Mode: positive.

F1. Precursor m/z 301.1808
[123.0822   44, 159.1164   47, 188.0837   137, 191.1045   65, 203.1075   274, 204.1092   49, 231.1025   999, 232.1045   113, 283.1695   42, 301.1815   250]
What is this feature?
Tentative composition C19H25O3+. Observed at 378 s.
Annotated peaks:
- m/z 301.1815 C19H25O3+ precursor
- m/z 283.1695 C19H23O2+ loss of H2O
- m/z 231.1025 C14H15O3+ loss of C5H10
- m/z 203.1075 C13H15O2+ loss of C6H10O
- m/z 188.0837 C12H12O2+•
- m/z 123.0822 C8H11O+ loss of C11H14O2

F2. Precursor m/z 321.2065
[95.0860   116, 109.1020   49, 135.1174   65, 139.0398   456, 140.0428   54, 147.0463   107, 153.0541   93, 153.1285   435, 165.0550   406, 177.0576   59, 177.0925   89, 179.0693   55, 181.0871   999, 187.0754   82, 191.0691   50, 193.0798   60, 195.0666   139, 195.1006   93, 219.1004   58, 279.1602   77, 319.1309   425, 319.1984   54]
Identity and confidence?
Likely formula C19H28O4 ([M+H]+, ion C19H29O4+). Observed at 383 s.
Annotated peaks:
- m/z 279.1602 C16H23O4+ loss of C3H6
- m/z 195.0666 C10H11O4+ loss of C9H18
- m/z 181.0871 C10H13O3+ loss of C9H16O
- m/z 177.0925 C11H13O2+ loss of C8H16O2
- m/z 165.0550 C9H9O3+ loss of C10H20O
- m/z 153.1285 C10H17O+ loss of C9H12O3
- m/z 139.0398 C7H7O3+ loss of C12H22O
- m/z 135.1174 C10H15+ loss of C9H14O4
- m/z 109.1020 C8H13+
- m/z 95.0860 C7H11+

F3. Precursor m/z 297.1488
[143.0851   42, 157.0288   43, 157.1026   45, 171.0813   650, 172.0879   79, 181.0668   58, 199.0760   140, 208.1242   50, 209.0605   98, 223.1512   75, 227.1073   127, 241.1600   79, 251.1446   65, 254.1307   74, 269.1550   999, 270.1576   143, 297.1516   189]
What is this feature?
Ion formula C19H21O3+; adduct and structure open. Observed at 384 s.
Annotated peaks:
- m/z 297.1516 C19H21O3+ precursor
- m/z 269.1550 C18H21O2+ loss of CO
- m/z 251.1446 C18H19O+ loss of CH2O2
- m/z 241.1600 C17H21O+ loss of C2O2
- m/z 227.1073 C15H15O2+ loss of C4H6O
- m/z 209.0605 C14H9O2+ loss of C5H12O
- m/z 199.0760 C13H11O2+ loss of C6H10O
- m/z 181.0668 C13H9O+ loss of C6H12O2
- m/z 171.0813 C12H11O+ loss of C7H10O2
- m/z 157.1026 C12H13+ loss of C7H8O3

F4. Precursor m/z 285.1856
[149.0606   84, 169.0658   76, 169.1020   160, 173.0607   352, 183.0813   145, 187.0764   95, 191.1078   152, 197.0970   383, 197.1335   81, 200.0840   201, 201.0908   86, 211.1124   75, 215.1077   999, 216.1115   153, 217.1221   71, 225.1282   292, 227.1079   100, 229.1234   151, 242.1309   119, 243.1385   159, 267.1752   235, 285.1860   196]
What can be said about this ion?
Ion formula C19H25O2+; adduct and structure open. Observed at 394 s.
Annotated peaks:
- m/z 285.1860 C19H25O2+ precursor
- m/z 267.1752 C19H23O+ loss of H2O
- m/z 243.1385 C16H19O2+ loss of C3H6
- m/z 242.1309 C16H18O2+•
- m/z 229.1234 C15H17O2+ loss of C4H8
- m/z 227.1079 C15H15O2+ loss of C4H10
- m/z 225.1282 C16H17O+ loss of C3H8O
- m/z 217.1221 C14H17O2+ loss of C5H8
- m/z 215.1077 C14H15O2+ loss of C5H10
- m/z 211.1124 C15H15O+ loss of C4H10O
- m/z 201.0908 C13H13O2+ loss of C6H12
- m/z 200.0840 C13H12O2+•
- m/z 197.1335 C15H17+ loss of C4H8O2
- m/z 197.0970 C14H13O+ loss of C5H12O
- m/z 191.1078 C12H15O2+ loss of C7H10
- m/z 187.0764 C12H11O2+ loss of C7H14
- m/z 183.0813 C13H11O+ loss of C6H14O
- m/z 173.0607 C11H9O2+ loss of C8H16
- m/z 169.1020 C13H13+ loss of C6H12O2
- m/z 169.0658 C12H9O+ loss of C7H16O
- m/z 149.0606 C9H9O2+ loss of C10H16

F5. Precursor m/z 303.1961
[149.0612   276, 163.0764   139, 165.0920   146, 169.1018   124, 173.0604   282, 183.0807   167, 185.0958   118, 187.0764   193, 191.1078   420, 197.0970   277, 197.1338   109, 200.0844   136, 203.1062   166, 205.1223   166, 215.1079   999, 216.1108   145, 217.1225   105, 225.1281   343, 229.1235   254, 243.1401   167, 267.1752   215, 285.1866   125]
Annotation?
Likely formula C19H26O3 ([M+H]+, ion C19H27O3+). Class: Prenol lipids. Observed at 397 s.
Candidates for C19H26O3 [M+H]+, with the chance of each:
- CC(C)c1cc2c(c(O)c1O)C1(C)CCCC(C)C1CC2=O: 0.05
- CC(C)c1cc2c(c(O)c1O)C1CCCC(C)(C)C1C(=O)C2: 0.05
- CC(C)c1cc2c(c(O)c1O)C13CCCC(C)(C)C1C3C2O: 0.04
- other: 0.86
Annotated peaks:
- m/z 285.1866 C19H25O2+ loss of H2O
- m/z 267.1752 C19H23O+ loss of 2 H2O
- m/z 243.1401 C16H19O2+ loss of C3H8O
- m/z 229.1235 C15H17O2+ loss of C4H10O
- m/z 225.1281 C16H17O+ loss of C3H10O2
- m/z 217.1225 C14H17O2+ loss of C5H10O
- m/z 215.1079 C14H15O2+ loss of C5H12O
- m/z 205.1223 C13H17O2+ loss of C6H10O
- m/z 200.0844 C13H12O2+•
- m/z 197.1338 C15H17+ loss of C4H10O3
- m/z 191.1078 C12H15O2+ loss of C7H12O
- m/z 187.0764 C12H11O2+ loss of C7H16O
- m/z 173.0604 C11H9O2+ loss of C8H18O
- m/z 169.1018 C13H13+ loss of C6H14O3
- m/z 165.0920 C10H13O2+ loss of C9H14O
- m/z 163.0764 C10H11O2+ loss of C9H16O
- m/z 149.0612 C9H9O2+ loss of C10H18O

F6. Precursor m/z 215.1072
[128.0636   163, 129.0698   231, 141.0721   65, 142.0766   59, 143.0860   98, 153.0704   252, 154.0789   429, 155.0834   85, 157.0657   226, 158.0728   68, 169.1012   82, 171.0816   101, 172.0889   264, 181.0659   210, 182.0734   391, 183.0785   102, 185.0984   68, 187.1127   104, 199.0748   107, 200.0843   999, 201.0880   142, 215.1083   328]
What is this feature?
Ion formula C14H15O2+; adduct and structure open. Observed at 397 s.
Annotated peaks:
- m/z 215.1083 C14H15O2+ precursor
- m/z 200.0843 C13H12O2+•
- m/z 187.1127 C13H15O+ loss of CO
- m/z 182.0734 C13H10O+•
- m/z 181.0659 C13H9O+ loss of CH6O
- m/z 172.0889 C12H12O+•
- m/z 171.0816 C12H11O+ loss of C2H4O
- m/z 169.1012 C13H13+ loss of CH2O2
- m/z 157.0657 C11H9O+ loss of C3H6O
- m/z 154.0789 C12H10+•
- m/z 153.0704 C12H9+ loss of C2H6O2
- m/z 143.0860 C11H11+ loss of C3H4O2
- m/z 129.0698 C10H9+ loss of C4H6O2
- m/z 128.0636 C10H8+•

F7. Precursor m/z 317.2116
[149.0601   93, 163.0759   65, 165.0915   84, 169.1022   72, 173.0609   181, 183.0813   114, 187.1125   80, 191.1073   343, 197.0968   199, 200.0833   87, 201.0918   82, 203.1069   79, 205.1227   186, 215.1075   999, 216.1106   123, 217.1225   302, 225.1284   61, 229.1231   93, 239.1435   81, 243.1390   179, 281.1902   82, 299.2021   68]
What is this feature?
Ion formula C20H29O3+; adduct and structure open. Class: Prenol lipids. Observed at 413 s.
Annotated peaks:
- m/z 299.2021 C20H27O2+ loss of H2O
- m/z 281.1902 C20H25O+ loss of 2 H2O
- m/z 243.1390 C16H19O2+ loss of C4H10O
- m/z 239.1435 C17H19O+ loss of C3H10O2
- m/z 229.1231 C15H17O2+ loss of C5H12O
- m/z 217.1225 C14H17O2+ loss of C6H12O
- m/z 215.1075 C14H15O2+ loss of C6H14O
- m/z 205.1227 C13H17O2+ loss of C7H12O
- m/z 203.1069 C13H15O2+ loss of C7H14O
- m/z 201.0918 C13H13O2+ loss of C7H16O
- m/z 191.1073 C12H15O2+ loss of C8H14O
- m/z 187.1125 C13H15O+ loss of C7H14O2
- m/z 173.0609 C11H9O2+ loss of C9H20O
- m/z 169.1022 C13H13+ loss of C7H16O3
- m/z 165.0915 C10H13O2+ loss of C10H16O
- m/z 163.0759 C10H11O2+ loss of C10H18O
- m/z 149.0601 C9H9O2+ loss of C11H20O

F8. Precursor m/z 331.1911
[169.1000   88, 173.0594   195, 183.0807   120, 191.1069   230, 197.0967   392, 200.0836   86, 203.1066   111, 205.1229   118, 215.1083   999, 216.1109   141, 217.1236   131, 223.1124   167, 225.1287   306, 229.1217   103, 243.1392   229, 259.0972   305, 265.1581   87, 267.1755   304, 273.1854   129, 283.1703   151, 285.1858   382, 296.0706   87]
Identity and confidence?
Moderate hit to carnosol, CC(C)c1cc2c(c(O)c1O)C13CCCC(C)(C)C1CC2OC3=O; C20H26O4 as [M+H]+. The formula is firmer than the structure. (Prenol lipids). Observed at 414 s.
Annotated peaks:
- m/z 285.1858 C19H25O2+ loss of CH2O2
- m/z 267.1755 C19H23O+ loss of CH2O2 + H2O
- m/z 243.1392 C16H19O2+ loss of C4H8O2
- m/z 225.1287 C16H17O+ loss of C4H10O3
- m/z 217.1236 C14H17O2+ loss of C6H10O2
- m/z 215.1083 C14H15O2+ loss of C6H12O2
- m/z 205.1229 C13H17O2+ loss of C7H10O2
- m/z 203.1066 C13H15O2+ loss of C7H12O2
- m/z 197.0967 C14H13O+ loss of C6H14O3
- m/z 191.1069 C12H15O2+ loss of C8H12O2
- m/z 183.0807 C13H11O+ loss of C7H16O3

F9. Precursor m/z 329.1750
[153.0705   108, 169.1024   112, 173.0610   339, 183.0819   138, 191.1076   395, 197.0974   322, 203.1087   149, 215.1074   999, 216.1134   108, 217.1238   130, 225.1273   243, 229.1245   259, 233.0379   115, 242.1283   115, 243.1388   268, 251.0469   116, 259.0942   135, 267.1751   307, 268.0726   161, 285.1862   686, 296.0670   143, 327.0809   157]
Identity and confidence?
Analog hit: carnosol | CC(C)c1cc2c(c(O)c1O)C13CCCC(C)(C)C1CC2OC3=O | [M+H]+ | delta -2.0157 | -H2. Ion C20H25O4+, neutral C20H24O4. The formula is firmer than the structure. Observed at 415 s.
Annotated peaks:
- m/z 285.1862 C19H25O2+ loss of CO2
- m/z 267.1751 C19H23O+ loss of CH2O3
- m/z 243.1388 C16H19O2+ loss of C4H6O2
- m/z 229.1245 C15H17O2+ loss of C5H8O2
- m/z 225.1273 C16H17O+ loss of C4H8O3
- m/z 217.1238 C14H17O2+ loss of C6H8O2
- m/z 215.1074 C14H15O2+ loss of C6H10O2
- m/z 203.1087 C13H15O2+ loss of C7H10O2
- m/z 197.0974 C14H13O+ loss of C6H12O3
- m/z 191.1076 C12H15O2+ loss of C8H10O2
- m/z 183.0819 C13H11O+ loss of C7H14O3
- m/z 173.0610 C11H9O2+ loss of C9H16O2
- m/z 169.1024 C13H13+ loss of C7H12O4

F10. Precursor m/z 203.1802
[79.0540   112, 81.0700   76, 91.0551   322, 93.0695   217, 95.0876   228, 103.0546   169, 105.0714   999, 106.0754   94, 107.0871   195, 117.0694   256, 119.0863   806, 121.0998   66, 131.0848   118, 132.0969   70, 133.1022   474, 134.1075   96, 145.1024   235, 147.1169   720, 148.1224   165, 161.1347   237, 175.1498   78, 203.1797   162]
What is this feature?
Ion formula C15H23+; adduct and structure open. Observed at 420 s.
Annotated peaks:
- m/z 203.1797 C15H23+ precursor
- m/z 175.1498 C13H19+ loss of C2H4
- m/z 147.1169 C11H15+ loss of C4H8
- m/z 145.1024 C11H13+ loss of C4H10
- m/z 133.1022 C10H13+ loss of C5H10
- m/z 119.0863 C9H11+ loss of C6H12
- m/z 107.0871 C8H11+ loss of C7H12
- m/z 105.0714 C8H9+ loss of C7H14
- m/z 103.0546 C8H7+ loss of C7H16
- m/z 93.0695 C7H9+ loss of C8H14
- m/z 91.0551 C7H7+ loss of C8H16
- m/z 81.0700 C6H9+ loss of C9H14
- m/z 79.0540 C6H7+ loss of C9H16

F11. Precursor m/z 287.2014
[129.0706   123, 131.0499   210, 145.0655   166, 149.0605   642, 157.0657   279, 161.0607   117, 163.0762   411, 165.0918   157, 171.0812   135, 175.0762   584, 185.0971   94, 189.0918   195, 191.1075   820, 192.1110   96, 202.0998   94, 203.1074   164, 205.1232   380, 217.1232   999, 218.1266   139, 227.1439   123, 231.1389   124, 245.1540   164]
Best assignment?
Ion formula C19H27O2+; adduct and structure open. Class: Prenol lipids. Observed at 426 s.
Annotated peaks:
- m/z 245.1540 C16H21O2+ loss of C3H6
- m/z 231.1389 C15H19O2+ loss of C4H8
- m/z 227.1439 C16H19O+ loss of C3H8O
- m/z 217.1232 C14H17O2+ loss of C5H10
- m/z 205.1232 C13H17O2+ loss of C6H10
- m/z 203.1074 C13H15O2+ loss of C6H12
- m/z 191.1075 C12H15O2+ loss of C7H12
- m/z 189.0918 C12H13O2+ loss of C7H14
- m/z 185.0971 C13H13O+ loss of C6H14O
- m/z 175.0762 C11H11O2+ loss of C8H16
- m/z 171.0812 C12H11O+ loss of C7H16O
- m/z 165.0918 C10H13O2+ loss of C9H14
- m/z 163.0762 C10H11O2+ loss of C9H16
- m/z 161.0607 C10H9O2+ loss of C9H18
- m/z 157.0657 C11H9O+ loss of C8H18O
- m/z 149.0605 C9H9O2+ loss of C10H18
- m/z 145.0655 C10H9O+ loss of C9H18O
- m/z 131.0499 C9H7O+ loss of C10H20O
- m/z 129.0706 C10H9+ loss of C9H18O2

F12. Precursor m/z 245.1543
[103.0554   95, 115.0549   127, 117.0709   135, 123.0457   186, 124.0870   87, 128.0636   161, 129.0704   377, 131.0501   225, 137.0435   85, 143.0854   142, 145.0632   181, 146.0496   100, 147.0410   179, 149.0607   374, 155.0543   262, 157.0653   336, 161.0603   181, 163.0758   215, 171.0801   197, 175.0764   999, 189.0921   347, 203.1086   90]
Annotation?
Ion formula C16H21O2+; adduct and structure open. Observed at 430 s.
Annotated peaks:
- m/z 203.1086 C13H15O2+ loss of C3H6
- m/z 189.0921 C12H13O2+ loss of C4H8
- m/z 175.0764 C11H11O2+ loss of C5H10
- m/z 163.0758 C10H11O2+ loss of C6H10
- m/z 161.0603 C10H9O2+ loss of C6H12
- m/z 157.0653 C11H9O+ loss of C5H12O
- m/z 149.0607 C9H9O2+ loss of C7H12
- m/z 143.0854 C11H11+ loss of C5H10O2
- m/z 131.0501 C9H7O+ loss of C7H14O
- m/z 129.0704 C10H9+ loss of C6H12O2
- m/z 128.0636 C10H8+•
- m/z 117.0709 C9H9+ loss of C7H12O2
- m/z 115.0549 C9H7+ loss of C7H14O2
- m/z 103.0554 C8H7+ loss of C8H14O2

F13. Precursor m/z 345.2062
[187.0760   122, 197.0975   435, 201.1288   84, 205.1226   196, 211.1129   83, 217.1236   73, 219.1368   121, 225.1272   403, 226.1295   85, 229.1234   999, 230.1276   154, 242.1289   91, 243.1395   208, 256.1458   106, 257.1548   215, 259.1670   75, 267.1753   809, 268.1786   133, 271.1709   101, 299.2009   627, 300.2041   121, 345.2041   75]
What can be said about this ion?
Level 3: related to the [M+H]+ ion of carnosol, CC(C)c1cc2c(c(O)c1O)C13CCCC(C)(C)C1CC2OC3=O, with +CH2 (+14.0157 Da). That gives C21H28O4 ([M+H]+). Most simply one more CH2 (methylated form or homolog), position undetermined. The link is tentative. Observed at 431 s.
Annotated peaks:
- m/z 345.2041 C21H29O4+ precursor
- m/z 299.2009 C20H27O2+ loss of CH2O2
- m/z 271.1709 C18H23O2+ loss of C3H6O2
- m/z 267.1753 C19H23O+ loss of C2H6O3
- m/z 257.1548 C17H21O2+ loss of C4H8O2
- m/z 256.1458 C17H20O2+•
- m/z 243.1395 C16H19O2+ loss of C5H10O2
- m/z 229.1234 C15H17O2+ loss of C6H12O2
- m/z 225.1272 C16H17O+ loss of C5H12O3
- m/z 217.1236 C14H17O2+ loss of C7H12O2
- m/z 211.1129 C15H15O+ loss of C6H14O3
- m/z 205.1226 C13H17O2+ loss of C8H12O2
- m/z 201.1288 C14H17O+ loss of C7H12O3
- m/z 197.0975 C14H13O+ loss of C7H16O3
- m/z 187.0760 C12H11O2+ loss of C9H18O2

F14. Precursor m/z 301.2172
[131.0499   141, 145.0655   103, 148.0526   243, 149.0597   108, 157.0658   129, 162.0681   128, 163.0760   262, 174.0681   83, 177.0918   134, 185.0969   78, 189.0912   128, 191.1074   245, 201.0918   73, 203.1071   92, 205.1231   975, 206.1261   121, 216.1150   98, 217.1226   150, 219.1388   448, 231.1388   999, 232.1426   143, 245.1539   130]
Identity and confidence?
Ion formula C20H29O2+; adduct and structure open. Observed at 445 s.
Candidates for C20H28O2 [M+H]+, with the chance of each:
- C=C(C)c1cc2c(c(OC)c1O)C1(C)CCCC(C)(C)C1C2: 0.09
- COc1c(C(C)C)cc2c(c1O)C1=C(CC2)C(C)(C)CCC1 (in silico): 0.03
- other: 0.88
Annotated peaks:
- m/z 245.1539 C16H21O2+ loss of C4H8
- m/z 231.1388 C15H19O2+ loss of C5H10
- m/z 219.1388 C14H19O2+ loss of C6H10
- m/z 217.1226 C14H17O2+ loss of C6H12
- m/z 205.1231 C13H17O2+ loss of C7H12
- m/z 203.1071 C13H15O2+ loss of C7H14
- m/z 201.0918 C13H13O2+ loss of C7H16
- m/z 191.1074 C12H15O2+ loss of C8H14
- m/z 189.0912 C12H13O2+ loss of C8H16
- m/z 185.0969 C13H13O+ loss of C7H16O
- m/z 177.0918 C11H13O2+ loss of C9H16
- m/z 163.0760 C10H11O2+ loss of C10H18
- m/z 162.0681 C10H10O2+•
- m/z 157.0658 C11H9O+ loss of C9H20O
- m/z 149.0597 C9H9O2+ loss of C11H20
- m/z 148.0526 C9H8O2+•
- m/z 145.0655 C10H9O+ loss of C10H20O
- m/z 131.0499 C9H7O+ loss of C11H22O

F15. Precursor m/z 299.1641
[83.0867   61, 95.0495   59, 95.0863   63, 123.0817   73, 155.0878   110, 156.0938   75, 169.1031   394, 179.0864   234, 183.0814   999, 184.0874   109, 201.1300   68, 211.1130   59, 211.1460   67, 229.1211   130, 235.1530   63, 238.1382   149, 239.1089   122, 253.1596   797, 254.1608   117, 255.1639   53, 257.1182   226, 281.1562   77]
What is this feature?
Ion formula C19H23O3+; adduct and structure open. Observed at 457 s.
Annotated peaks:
- m/z 281.1562 C19H21O2+ loss of H2O
- m/z 257.1182 C16H17O3+ loss of C3H6
- m/z 253.1596 C18H21O+ loss of CH2O2
- m/z 239.1089 C16H15O2+ loss of C3H8O
- m/z 211.1130 C15H15O+ loss of C4H8O2
- m/z 183.0814 C13H11O+ loss of C6H12O2
- m/z 179.0864 C14H11+ loss of C5H12O3
- m/z 169.1031 C13H13+ loss of C6H10O3
- m/z 123.0817 C8H11O+ loss of C11H12O2
- m/z 95.0863 C7H11+
- m/z 95.0495 C6H7O+
- m/z 83.0867 C6H11+

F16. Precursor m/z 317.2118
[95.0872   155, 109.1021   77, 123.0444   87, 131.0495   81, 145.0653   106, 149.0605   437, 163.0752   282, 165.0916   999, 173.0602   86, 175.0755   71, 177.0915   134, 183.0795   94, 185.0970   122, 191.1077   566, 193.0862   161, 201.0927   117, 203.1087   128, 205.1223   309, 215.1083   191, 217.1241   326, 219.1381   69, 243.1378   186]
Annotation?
Likely formula C20H28O3 ([M+H]+, ion C20H29O3+). Class: Prenol lipids. Observed at 462 s.
Candidates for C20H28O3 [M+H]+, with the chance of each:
- 11-Hydroxysugiol, CC(C)c1cc2c(c(O)c1O)C1(C)CCCC(C)(C)C1CC2=O: 0.15
- CC(C)c1cc2c(c(O)c1O)C1(C)CCCC(C)(C)C1C(=O)C2: 0.05
- 20-deoxocarnosol, CC(C)c1cc2c(c(O)c1O)C13CCCC(C)(C)C1CC2OC3: 0.05
- CC(C)c1cc2c(c(O)c1O)CCC1C(C)(C)CC(=O)CC21C: 0.05
- Rosmaridiphenol, CC(C)c1cc2c(c(O)c1O)C(=O)C1CCCC(C)(C)C1CC2: 0.04
- other: 0.66
Annotated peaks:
- m/z 243.1378 C16H19O2+ loss of C4H10O
- m/z 219.1381 C14H19O2+ loss of C6H10O
- m/z 217.1241 C14H17O2+ loss of C6H12O
- m/z 215.1083 C14H15O2+ loss of C6H14O
- m/z 205.1223 C13H17O2+ loss of C7H12O
- m/z 203.1087 C13H15O2+ loss of C7H14O
- m/z 201.0927 C13H13O2+ loss of C7H16O
- m/z 193.0862 C11H13O3+ loss of C9H16
- m/z 191.1077 C12H15O2+ loss of C8H14O
- m/z 185.0970 C13H13O+ loss of C7H16O2
- m/z 177.0915 C11H13O2+ loss of C9H16O
- m/z 175.0755 C11H11O2+ loss of C9H18O
- m/z 173.0602 C11H9O2+ loss of C9H20O
- m/z 165.0916 C10H13O2+ loss of C10H16O
- m/z 163.0752 C10H11O2+ loss of C10H18O
- m/z 149.0605 C9H9O2+ loss of C11H20O
- m/z 145.0653 C10H9O+ loss of C10H20O2
- m/z 131.0495 C9H7O+ loss of C11H22O2
- m/z 109.1021 C8H13+

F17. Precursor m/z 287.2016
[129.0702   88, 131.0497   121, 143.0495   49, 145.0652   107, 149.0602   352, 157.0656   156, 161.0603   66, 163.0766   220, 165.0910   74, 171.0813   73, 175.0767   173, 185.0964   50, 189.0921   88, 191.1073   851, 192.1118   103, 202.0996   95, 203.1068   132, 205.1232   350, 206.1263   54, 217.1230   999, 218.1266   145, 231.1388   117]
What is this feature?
Ion formula C19H27O2+; adduct and structure open. Class: Prenol lipids. Observed at 473 s.
Annotated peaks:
- m/z 231.1388 C15H19O2+ loss of C4H8
- m/z 217.1230 C14H17O2+ loss of C5H10
- m/z 205.1232 C13H17O2+ loss of C6H10
- m/z 203.1068 C13H15O2+ loss of C6H12
- m/z 191.1073 C12H15O2+ loss of C7H12
- m/z 189.0921 C12H13O2+ loss of C7H14
- m/z 185.0964 C13H13O+ loss of C6H14O
- m/z 175.0767 C11H11O2+ loss of C8H16
- m/z 171.0813 C12H11O+ loss of C7H16O
- m/z 165.0910 C10H13O2+ loss of C9H14
- m/z 163.0766 C10H11O2+ loss of C9H16
- m/z 161.0603 C10H9O2+ loss of C9H18
- m/z 157.0656 C11H9O+ loss of C8H18O
- m/z 149.0602 C9H9O2+ loss of C10H18
- m/z 145.0652 C10H9O+ loss of C9H18O
- m/z 143.0495 C10H7O+ loss of C9H20O
- m/z 131.0497 C9H7O+ loss of C10H20O
- m/z 129.0702 C10H9+ loss of C9H18O2

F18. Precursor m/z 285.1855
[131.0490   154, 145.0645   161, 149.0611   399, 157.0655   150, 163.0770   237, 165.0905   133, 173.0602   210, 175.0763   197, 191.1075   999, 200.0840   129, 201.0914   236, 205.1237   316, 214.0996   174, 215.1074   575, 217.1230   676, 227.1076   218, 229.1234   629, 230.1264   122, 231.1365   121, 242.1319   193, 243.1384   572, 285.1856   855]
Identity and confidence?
Ion formula C19H25O2+; adduct and structure open. Observed at 478 s.
Annotated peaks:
- m/z 285.1856 C19H25O2+ precursor
- m/z 243.1384 C16H19O2+ loss of C3H6
- m/z 242.1319 C16H18O2+•
- m/z 229.1234 C15H17O2+ loss of C4H8
- m/z 227.1076 C15H15O2+ loss of C4H10
- m/z 217.1230 C14H17O2+ loss of C5H8
- m/z 215.1074 C14H15O2+ loss of C5H10
- m/z 214.0996 C14H14O2+•
- m/z 205.1237 C13H17O2+ loss of C6H8
- m/z 201.0914 C13H13O2+ loss of C6H12
- m/z 200.0840 C13H12O2+•
- m/z 191.1075 C12H15O2+ loss of C7H10
- m/z 175.0763 C11H11O2+ loss of C8H14
- m/z 173.0602 C11H9O2+ loss of C8H16
- m/z 163.0770 C10H11O2+ loss of C9H14
- m/z 157.0655 C11H9O+ loss of C8H16O
- m/z 149.0611 C9H9O2+ loss of C10H16
- m/z 131.0490 C9H7O+ loss of C10H18O

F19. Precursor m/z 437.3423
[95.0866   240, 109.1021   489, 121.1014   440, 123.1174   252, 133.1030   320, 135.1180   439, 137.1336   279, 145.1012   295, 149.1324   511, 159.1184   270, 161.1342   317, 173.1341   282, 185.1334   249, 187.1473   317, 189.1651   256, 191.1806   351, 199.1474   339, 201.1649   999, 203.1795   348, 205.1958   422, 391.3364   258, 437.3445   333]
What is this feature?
Ion formula C30H45O2+; adduct and structure open. Class: Prenol lipids. Observed at 480 s.
Annotated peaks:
- m/z 437.3445 C30H45O2+ precursor
- m/z 391.3364 C29H43+ loss of CH2O2
- m/z 205.1958 C15H25+
- m/z 203.1795 C15H23+
- m/z 201.1649 C15H21+
- m/z 191.1806 C14H23+
- m/z 189.1651 C14H21+
- m/z 185.1334 C14H17+
- m/z 173.1341 C13H17+
- m/z 161.1342 C12H17+
- m/z 159.1184 C12H15+
- m/z 149.1324 C11H17+
- m/z 145.1012 C11H13+
- m/z 137.1336 C10H17+
- m/z 135.1180 C10H15+
- m/z 123.1174 C9H15+
- m/z 121.1014 C9H13+
- m/z 109.1021 C8H13+
- m/z 95.0866 C7H11+

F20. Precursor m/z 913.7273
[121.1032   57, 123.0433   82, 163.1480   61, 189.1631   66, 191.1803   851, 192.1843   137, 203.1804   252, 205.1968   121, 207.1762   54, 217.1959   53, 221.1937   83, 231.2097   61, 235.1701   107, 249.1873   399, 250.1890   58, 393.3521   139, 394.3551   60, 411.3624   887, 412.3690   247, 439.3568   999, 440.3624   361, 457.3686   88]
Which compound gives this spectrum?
Ion formula C60H97O6+; adduct and structure open. Observed at 498 s.
Annotated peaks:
- m/z 457.3686 C30H49O3+
- m/z 439.3568 C30H47O2+
- m/z 411.3624 C29H47O+
- m/z 393.3521 C29H45+
- m/z 249.1873 C16H25O2+
- m/z 235.1701 C15H23O2+
- m/z 217.1959 C16H25+
- m/z 207.1762 C14H23O+
- m/z 205.1968 C15H25+
- m/z 203.1804 C15H23+
- m/z 191.1803 C14H23+
- m/z 163.1480 C12H19+

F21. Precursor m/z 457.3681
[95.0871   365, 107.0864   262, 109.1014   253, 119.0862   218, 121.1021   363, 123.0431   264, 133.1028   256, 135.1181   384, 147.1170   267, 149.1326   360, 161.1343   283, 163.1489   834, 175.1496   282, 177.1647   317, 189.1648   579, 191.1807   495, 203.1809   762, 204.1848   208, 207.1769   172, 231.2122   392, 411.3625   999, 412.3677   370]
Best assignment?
Likely formula C30H48O3 ([M+H]+, ion C30H49O3+). Class: Prenol lipids. Observed at 500 s.
Candidates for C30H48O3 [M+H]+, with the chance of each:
- Oleanolic acid, CC1(C)CCC2(C(=O)O)CCC3(C)C(=CCC4C5(C)CCC(O)C(C)(C)C5CCC43C)C2C1: 0.30
- Ursolic acid, CC1CCC2(C(=O)O)CCC3(C)C(=CCC4C5(C)CCC(O)C(C)(C)C5CCC43C)C2C1C: 0.15
- CC(C)=C1CCC2(C(=O)O)CCC3(C)C(CCC4C5(C)CCC(O)C(C)(C)C5CCC43C)C12: 0.08
- 28-oxoallobetulin, CC1(C)CCC23CCC4(C)C(CCC5C6(C)CCC(O)C(C)(C)C6CCC54C)C2C1OC3=O: 0.04
- Maprounic acid, CC1(C)CCC2(C(=O)O)CC=C3C(C)(CCC4C3(C)CCC3C(C)(C)C(O)CCC43C)C2C1: 0.03
- other: 0.40
Annotated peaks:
- m/z 411.3625 C29H47O+ loss of CH2O2
- m/z 231.2122 C17H27+
- m/z 203.1809 C15H23+
- m/z 191.1807 C14H23+
- m/z 189.1648 C14H21+
- m/z 177.1647 C13H21+
- m/z 175.1496 C13H19+
- m/z 163.1489 C12H19+
- m/z 161.1343 C12H17+
- m/z 149.1326 C11H17+
- m/z 147.1170 C11H15+
- m/z 135.1181 C10H15+
- m/z 133.1028 C10H13+
- m/z 121.1021 C9H13+
- m/z 119.0862 C9H11+
- m/z 109.1014 C8H13+
- m/z 107.0864 C8H11+
- m/z 95.0871 C7H11+

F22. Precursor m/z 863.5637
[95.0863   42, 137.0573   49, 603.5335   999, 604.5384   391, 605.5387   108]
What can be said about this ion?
Likely formula C45H83O13P ([M+H]+, ion C45H84O13P+). Class: Glycerophospholipids. Observed at 509 s.
Annotated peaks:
- m/z 95.0863 C7H11+

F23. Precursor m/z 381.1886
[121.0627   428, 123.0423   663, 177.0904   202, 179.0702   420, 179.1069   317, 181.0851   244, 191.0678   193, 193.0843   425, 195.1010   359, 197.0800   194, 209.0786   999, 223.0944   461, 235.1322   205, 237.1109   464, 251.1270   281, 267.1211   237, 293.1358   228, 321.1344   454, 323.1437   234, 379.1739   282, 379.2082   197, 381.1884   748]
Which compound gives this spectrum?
Likely formula C18H30O7 ([M+Na]+, ion C18H30NaO7+). Observed at 768 s.
Annotated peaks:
- m/z 381.1884 C18H30NaO7+ precursor
- m/z 321.1344 C15H22NaO6+ loss of C3H8O
- m/z 293.1358 C14H22NaO5+ loss of C4H8O2
- m/z 267.1211 C12H20NaO5+ loss of C6H10O2
- m/z 251.1270 C12H20NaO4+ loss of C6H10O3
- m/z 237.1109 C11H18NaO4+ loss of C7H12O3
- m/z 235.1322 C12H20NaO3+ loss of C6H10O4
- m/z 223.0944 C10H16NaO4+ loss of C8H14O3
- m/z 209.0786 C9H14NaO4+ loss of C9H16O3
- m/z 197.0800 C8H14NaO4+ loss of C10H16O3
- m/z 195.1010 C9H16NaO3+ loss of C9H14O4
- m/z 193.0843 C9H14NaO3+ loss of C9H16O4
- m/z 191.0678 C9H12NaO3+ loss of C9H18O4
- m/z 181.0851 C8H14NaO3+
- m/z 179.1069 C11H15O2+
- m/z 179.0702 C10H11O3+
- m/z 177.0904 C9H14NaO2+
- m/z 121.0627 C6H10NaO+

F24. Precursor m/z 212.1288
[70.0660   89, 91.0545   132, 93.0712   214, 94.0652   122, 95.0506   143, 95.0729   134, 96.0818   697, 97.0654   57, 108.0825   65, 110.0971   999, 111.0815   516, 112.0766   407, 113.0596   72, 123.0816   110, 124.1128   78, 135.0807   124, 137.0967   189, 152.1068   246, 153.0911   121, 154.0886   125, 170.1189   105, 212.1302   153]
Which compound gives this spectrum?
Ion formula C11H18NO3+; adduct and structure open. Observed at 789 s.
Annotated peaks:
- m/z 212.1302 C11H18NO3+ precursor
- m/z 170.1189 C9H16NO2+ loss of C2H2O
- m/z 153.0911 C9H13O2+ loss of C2H5NO
- m/z 152.1068 C9H14NO+ loss of C2H4O2
- m/z 137.0967 C9H13O+ loss of C2H5NO2
- m/z 135.0807 C9H11O+ loss of C2H7NO2
- m/z 124.1128 C8H14N+ loss of C3H4O3
- m/z 123.0816 C8H11O+ loss of C3H7NO2
- m/z 113.0596 C6H9O2+ loss of C5H9NO
- m/z 112.0766 C6H10NO+ loss of C5H8O2
- m/z 111.0815 C7H11O+ loss of C4H7NO2
- m/z 110.0971 C7H12N+ loss of C4H6O3
- m/z 97.0654 C6H9O+ loss of C5H9NO2
- m/z 96.0818 C6H10N+ loss of C5H8O3
- m/z 95.0506 C6H7O+ loss of C5H11NO2
- m/z 94.0652 C6H8N+ loss of C5H10O3
- m/z 93.0712 C7H9+ loss of C4H9NO3
- m/z 91.0545 C7H7+ loss of C4H11NO3
- m/z 70.0660 C4H8N+ loss of C7H10O3

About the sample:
Source given for the study: Homo sapiens
Acquired on: maXis
Study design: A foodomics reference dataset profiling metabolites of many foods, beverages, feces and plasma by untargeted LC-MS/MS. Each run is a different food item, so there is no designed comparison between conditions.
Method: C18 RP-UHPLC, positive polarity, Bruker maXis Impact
Material: rosemary
Extract: ethanol
Dataset: CIAO C18-LC-MS/MS Positive Polarity
